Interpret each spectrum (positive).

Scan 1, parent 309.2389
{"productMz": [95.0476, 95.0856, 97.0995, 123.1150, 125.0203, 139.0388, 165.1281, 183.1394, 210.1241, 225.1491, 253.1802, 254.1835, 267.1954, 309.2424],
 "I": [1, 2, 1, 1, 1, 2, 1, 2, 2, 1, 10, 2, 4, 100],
 "assignment": ["C6H7O+", "C7H11+", "", "", "", "C7H7O3+", "C11H17O+", "", "", "C13H21O3+ (loss of C6H12)", "C15H25O3+ (loss of C4H8)", "", "C16H27O3+ (loss of C3H6)", "C19H33O3+ precursor"]}
Assignment: Level 3: related to the [M+H]+ ion of Photopyrone A, CCCCCCc1c(O)cc(CC(C)C)oc1=O, with +C4H8 (+56.0626 Da). That gives C19H32O3 ([M+H]+). The formula is firmer than the structure. Observed at 11.4 min.

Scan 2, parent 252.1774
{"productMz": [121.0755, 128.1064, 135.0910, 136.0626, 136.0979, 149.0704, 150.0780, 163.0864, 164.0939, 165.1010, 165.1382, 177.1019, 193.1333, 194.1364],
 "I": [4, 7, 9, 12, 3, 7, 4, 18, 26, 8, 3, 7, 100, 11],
 "assignment": ["", "C7H14NO+", "C8H11N2+", "", "", "C8H9N2O+", "", "C9H11N2O+ (loss of C3H11N3)", "", "C9H13N2O+ (loss of C3H9N3)", "", "", "C11H17N2O+ (loss of CH5N3)", ""]}
Assignment: C12H22N5O+; most likely C12H21N5O as [M+H]+. No structure assigned. Estimated probability 0.97. Observed at 3.9 min.
Chance of each structure for C12H21N5O [M+H]+: CC(C)C1C(=O)C(CCCNC(=N)N)=NC=C1N, p=0.21 | CCC(C)c1ncc(CCCNC(=N)N)[nH]c1=O (in silico), p=0.09 | Arglecin, CC(C)Cc1ncc(CCCNC(=N)N)[nH]c1=O, p=0.07 | something else, p=0.63

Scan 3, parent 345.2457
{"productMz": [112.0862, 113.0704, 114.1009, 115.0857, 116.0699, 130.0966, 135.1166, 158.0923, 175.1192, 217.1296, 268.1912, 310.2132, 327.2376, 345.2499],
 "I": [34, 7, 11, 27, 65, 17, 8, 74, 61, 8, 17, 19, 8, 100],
 "assignment": ["C5H10N3+", "C5H9N2O+", "C5H12N3+", "C5H11N2O+", "C5H10NO2+", "C5H12N3O+", "C10H15+", "C6H12N3O2+", "", "", "C15H26NO3+ (loss of CH7N3O)", "C16H28N3O3+ (loss of H2O + NH3)", "C16H31N4O3+ (loss of H2O)", "C16H33N4O4+ precursor"]}
Assignment: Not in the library, but it fragments like 3-hydroxynonanoyl arginine (CCCCCCC(O)CC(=O)NC(CCCNC(=N)N)C(=O)O) offset by +14.0157 = +CH2. Formula C16H32N4O4, [M+H]+. Treat the relationship as a lead only. Observed at 6.0 min.

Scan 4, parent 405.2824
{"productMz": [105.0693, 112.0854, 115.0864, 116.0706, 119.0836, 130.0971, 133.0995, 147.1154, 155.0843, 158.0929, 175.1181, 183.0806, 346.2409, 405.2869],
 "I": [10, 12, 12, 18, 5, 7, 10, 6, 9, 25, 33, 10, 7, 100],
 "assignment": ["C8H9+", "C5H10N3+", "C5H11N2O+", "C5H10NO2+", "C9H11+", "C5H12N3O+", "", "C11H15+", "C12H11+", "", "C6H15N4O2+", "C13H11O+", "", "C22H37N4O3+ precursor"]}
Assignment: C22H37N4O3+; most likely C22H36N4O3 as [M+H]+. No structure assigned. Likely class: Carboxylic acids and derivatives. Estimated probability 0.83. Observed at 8.1 min.

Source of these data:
Species: Photorhabdus or Xenorhabdus
MS platform: impact
Preparation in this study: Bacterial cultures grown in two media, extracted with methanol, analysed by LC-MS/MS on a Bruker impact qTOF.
Study design: A screen of 114 Photorhabdus and Xenorhabdus strains from Thailand, each extracted with methanol after growth in two different media. The aim is to profile the secondary metabolites of the strains.
Material: bacterial culture extract
Extract: methanol
Method: Bruker impact qTOF LC-MS/MS
Title: PhotoXeno Thai screen
Tags: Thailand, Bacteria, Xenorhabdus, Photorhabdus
